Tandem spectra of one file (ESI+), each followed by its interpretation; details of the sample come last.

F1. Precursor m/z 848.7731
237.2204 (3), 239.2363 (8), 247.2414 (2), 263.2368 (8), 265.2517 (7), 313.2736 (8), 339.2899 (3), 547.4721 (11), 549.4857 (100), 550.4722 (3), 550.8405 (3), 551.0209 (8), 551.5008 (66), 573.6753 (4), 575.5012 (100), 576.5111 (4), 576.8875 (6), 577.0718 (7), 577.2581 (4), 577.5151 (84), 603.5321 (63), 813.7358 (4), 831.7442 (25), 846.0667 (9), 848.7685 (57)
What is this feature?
Lipid: TG 50:2 (C53H98O6, [M+NH4]+). Sum composition; the individual chains are not resolved. Retention time: 10.3 min.
Annotated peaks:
- 239.2363 C16H31O+
- 263.2368 C18H31O+
- 265.2517 C18H33O+
- 313.2736 C19H37O3+
- 547.4721 C35H63O4+
- 549.4857 C35H65O4+
- 551.5008 C35H67O4+
- 575.5012 C37H67O4+
- 603.5321 C39H71O4+
- 831.7442 C53H99O6+ (loss of NH3)
- 848.7685 precursor

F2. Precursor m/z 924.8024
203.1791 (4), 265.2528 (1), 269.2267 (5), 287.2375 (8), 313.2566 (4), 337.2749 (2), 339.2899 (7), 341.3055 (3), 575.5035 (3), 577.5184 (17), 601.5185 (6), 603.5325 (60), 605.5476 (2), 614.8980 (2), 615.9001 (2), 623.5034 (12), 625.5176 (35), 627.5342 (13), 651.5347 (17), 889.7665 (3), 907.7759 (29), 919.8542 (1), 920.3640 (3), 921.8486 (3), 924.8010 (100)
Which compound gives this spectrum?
Level 3: TG 56:6 | C59H102O6 | [M+NH4]+. Retention time: 10.3 min.
Annotated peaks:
- 203.1791 C15H23+
- 269.2267 C20H29+
- 287.2375 C20H31O+
- 339.2899 C21H39O3+
- 341.3055 C21H41O3+
- 575.5035 C37H67O4+
- 577.5184 C37H69O4+
- 601.5185 C39H69O4+
- 603.5325 C39H71O4+
- 623.5034 C41H67O4+
- 625.5176 C41H69O4+
- 627.5342 C41H71O4+
- 651.5347 C43H71O4+
- 889.7665 C59H101O5+ (loss of H2O + NH3)
- 907.7759 C59H103O6+ (loss of NH3)
- 924.8010 precursor

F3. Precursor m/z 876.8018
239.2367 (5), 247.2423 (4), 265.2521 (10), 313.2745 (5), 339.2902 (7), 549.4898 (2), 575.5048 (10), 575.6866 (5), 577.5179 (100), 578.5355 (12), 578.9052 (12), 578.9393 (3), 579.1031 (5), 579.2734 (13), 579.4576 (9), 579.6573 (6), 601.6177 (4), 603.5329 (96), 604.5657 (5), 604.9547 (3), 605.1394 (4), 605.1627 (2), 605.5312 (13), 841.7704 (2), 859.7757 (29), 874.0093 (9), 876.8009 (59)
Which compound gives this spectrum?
Level 3: TG 52:2 | C55H102O6 | [M+NH4]+. Sum composition; the individual chains are not resolved. Retention time: 10.5 min.
Annotated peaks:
- 239.2367 C16H31O+
- 265.2521 C18H33O+
- 313.2745 C19H37O3+
- 339.2902 C21H39O3+
- 575.5048 C37H67O4+
- 577.5179 C37H69O4+
- 603.5329 C39H71O4+
- 604.5657 C39H74NO3+
- 859.7757 C55H103O6+ (loss of NH3)
- 876.8009 precursor

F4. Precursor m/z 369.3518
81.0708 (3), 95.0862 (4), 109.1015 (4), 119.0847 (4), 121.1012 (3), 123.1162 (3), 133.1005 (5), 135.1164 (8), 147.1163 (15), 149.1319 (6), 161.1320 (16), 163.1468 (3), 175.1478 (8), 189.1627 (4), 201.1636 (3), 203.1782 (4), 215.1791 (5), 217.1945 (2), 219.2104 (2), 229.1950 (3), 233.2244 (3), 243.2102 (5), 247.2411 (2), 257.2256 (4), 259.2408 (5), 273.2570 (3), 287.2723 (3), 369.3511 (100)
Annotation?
Ion formula C27H45+; adduct and structure open. Class: Steroids and steroid derivatives. Retention time: 10.5 min.
Annotated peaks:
- 95.0862 C7H11+
- 109.1015 C8H13+
- 119.0847 C9H11+
- 121.1012 C9H13+
- 123.1162 C9H15+
- 133.1005 C10H13+
- 135.1164 C10H15+
- 147.1163 C11H15+
- 149.1319 C11H17+
- 161.1320 C12H17+
- 175.1478 C13H19+
- 189.1627 C14H21+
- 201.1636 C15H21+
- 203.1782 C15H23+
- 215.1791 C16H23+
- 217.1945 C16H25+
- 219.2104 C16H27+
- 229.1950 C17H25+
- 243.2102 C18H27+
- 247.2411 C18H31+
- 257.2256 C19H29+
- 259.2408 C19H31+
- 273.2570 C20H33+ (loss of C7H12)
- 287.2723 C21H35+ (loss of C6H10)
- 369.3511 precursor

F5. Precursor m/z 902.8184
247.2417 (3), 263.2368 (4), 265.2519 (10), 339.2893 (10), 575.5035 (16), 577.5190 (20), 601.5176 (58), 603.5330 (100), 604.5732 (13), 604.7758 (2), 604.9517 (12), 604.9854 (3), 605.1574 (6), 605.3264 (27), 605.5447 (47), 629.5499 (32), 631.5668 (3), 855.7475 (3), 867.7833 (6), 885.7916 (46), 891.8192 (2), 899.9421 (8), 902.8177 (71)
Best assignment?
Lipid: TG 54:3 (C57H104O6, [M+NH4]+). Sum composition; the individual chains are not resolved. Retention time: 10.6 min.
Annotated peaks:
- 263.2368 C18H31O+
- 265.2519 C18H33O+
- 339.2893 C21H39O3+
- 575.5035 C37H67O4+
- 577.5190 C37H69O4+
- 601.5176 C39H69O4+
- 603.5330 C39H71O4+
- 629.5499 C41H73O4+
- 867.7833 C57H103O5+ (loss of H2O + NH3)
- 885.7916 C57H105O6+ (loss of NH3)
- 902.8177 precursor

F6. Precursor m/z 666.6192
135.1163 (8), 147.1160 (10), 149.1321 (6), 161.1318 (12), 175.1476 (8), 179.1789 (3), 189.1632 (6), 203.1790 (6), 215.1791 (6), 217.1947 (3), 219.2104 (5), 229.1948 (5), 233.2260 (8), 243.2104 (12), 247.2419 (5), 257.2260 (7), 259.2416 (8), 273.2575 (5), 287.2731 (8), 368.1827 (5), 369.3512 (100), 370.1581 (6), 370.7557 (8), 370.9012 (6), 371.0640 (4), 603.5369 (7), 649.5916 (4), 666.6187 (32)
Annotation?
cholesteryl ester; CE 18:2; C45H76O2; [M+NH4]+. Retention time: 10.6 min.
Annotated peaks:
- 135.1163 C10H15+
- 147.1160 C11H15+
- 149.1321 C11H17+
- 161.1318 C12H17+
- 175.1476 C13H19+
- 189.1632 C14H21+
- 203.1790 C15H23+
- 215.1791 C16H23+
- 219.2104 C16H27+
- 229.1948 C17H25+
- 233.2260 C17H29+
- 243.2104 C18H27+
- 247.2419 C18H31+
- 257.2260 C19H29+
- 259.2416 C19H31+
- 273.2575 C20H33+
- 287.2731 C21H35+
- 369.3512 C27H45+
- 666.6187 precursor

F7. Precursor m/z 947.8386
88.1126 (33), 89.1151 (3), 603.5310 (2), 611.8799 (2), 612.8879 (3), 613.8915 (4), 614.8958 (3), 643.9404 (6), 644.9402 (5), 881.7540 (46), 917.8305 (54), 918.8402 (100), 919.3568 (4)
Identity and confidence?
No confident match or formula. Retention time: 10.6 min.

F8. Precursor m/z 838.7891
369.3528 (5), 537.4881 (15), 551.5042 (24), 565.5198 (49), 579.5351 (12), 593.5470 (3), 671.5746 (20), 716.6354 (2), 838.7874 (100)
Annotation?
triacylglycerol; TG 49:0; C52H100O6; [M+NH4]+. Retention time: 10.6 min.
Annotated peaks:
- 369.3528 C27H45+
- 537.4881 C34H65O4+
- 551.5042 C35H67O4+
- 565.5198 C36H69O4+
- 579.5351 C37H71O4+
- 593.5470 C38H73O4+
- 838.7874 precursor

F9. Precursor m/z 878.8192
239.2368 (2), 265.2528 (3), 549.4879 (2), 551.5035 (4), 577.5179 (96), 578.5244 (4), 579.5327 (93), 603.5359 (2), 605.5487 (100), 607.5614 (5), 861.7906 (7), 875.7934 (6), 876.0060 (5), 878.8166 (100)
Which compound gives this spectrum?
[M+NH4]+ of TG 52:1, C55H104O6 (rule-based lipid annotation). Retention time: 10.8 min.
Annotated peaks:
- 551.5035 C35H67O4+
- 577.5179 C37H69O4+
- 579.5327 C37H71O4+
- 605.5487 C39H73O4+
- 861.7906 C55H105O6+ (loss of NH3)
- 878.8166 precursor

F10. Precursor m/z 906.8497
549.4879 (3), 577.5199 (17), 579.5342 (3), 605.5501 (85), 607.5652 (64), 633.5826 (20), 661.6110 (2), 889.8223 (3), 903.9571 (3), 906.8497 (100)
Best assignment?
Lipid: TG 54:1 (C57H108O6, [M+NH4]+). Only the total of carbons and double bonds is known. Retention time: 11.0 min.
Annotated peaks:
- 577.5199 C37H69O4+
- 605.5501 C39H73O4+
- 607.5652 C39H75O4+
- 633.5826 C41H77O4+
- 906.8497 precursor

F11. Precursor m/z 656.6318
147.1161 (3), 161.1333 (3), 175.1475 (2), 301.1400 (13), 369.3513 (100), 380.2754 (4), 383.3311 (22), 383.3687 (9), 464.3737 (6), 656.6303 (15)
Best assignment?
Lipid: CE 17:0 (C44H78O2, [M+NH4]+). Retention time: 11.1 min.
Annotated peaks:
- 369.3513 C27H45+
- 383.3687 C28H47+
- 656.6303 precursor

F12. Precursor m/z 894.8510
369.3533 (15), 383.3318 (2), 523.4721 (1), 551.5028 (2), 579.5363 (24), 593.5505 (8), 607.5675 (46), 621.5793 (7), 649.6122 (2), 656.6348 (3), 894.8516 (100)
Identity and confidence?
Lipid: TG 53:0 (C56H108O6, [M+NH4]+). Retention time: 11.1 min.
Annotated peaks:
- 579.5363 C37H71O4+
- 593.5505 C38H73O4+
- 607.5675 C39H75O4+
- 621.5793 C40H77O4+
- 894.8516 precursor

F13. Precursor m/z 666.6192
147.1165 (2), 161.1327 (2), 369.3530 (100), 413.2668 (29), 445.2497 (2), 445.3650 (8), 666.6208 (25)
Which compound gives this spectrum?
CE 18:2, C45H76O2, [M+NH4]+; cholesteryl ester by its class-specific fragments. Double-bond position and branching are not determined. Retention time: 11.1 min.
Annotated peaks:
- 369.3530 C27H45+
- 666.6208 precursor

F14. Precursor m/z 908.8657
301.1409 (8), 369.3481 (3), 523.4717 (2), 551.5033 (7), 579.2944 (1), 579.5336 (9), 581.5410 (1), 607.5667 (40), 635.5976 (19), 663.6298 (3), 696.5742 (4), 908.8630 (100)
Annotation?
Level 3: TG 54:0 | C57H110O6 | [M+NH4]+. Sum composition; the individual chains are not resolved. Retention time: 11.2 min.
Annotated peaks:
- 523.4717 C33H63O4+
- 551.5033 C35H67O4+
- 579.5336 C37H71O4+
- 607.5667 C39H75O4+
- 635.5976 C41H79O4+
- 663.6298 C43H83O4+
- 908.8630 precursor

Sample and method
Method: QTOF positive mode
Run type: pooled QC
Title: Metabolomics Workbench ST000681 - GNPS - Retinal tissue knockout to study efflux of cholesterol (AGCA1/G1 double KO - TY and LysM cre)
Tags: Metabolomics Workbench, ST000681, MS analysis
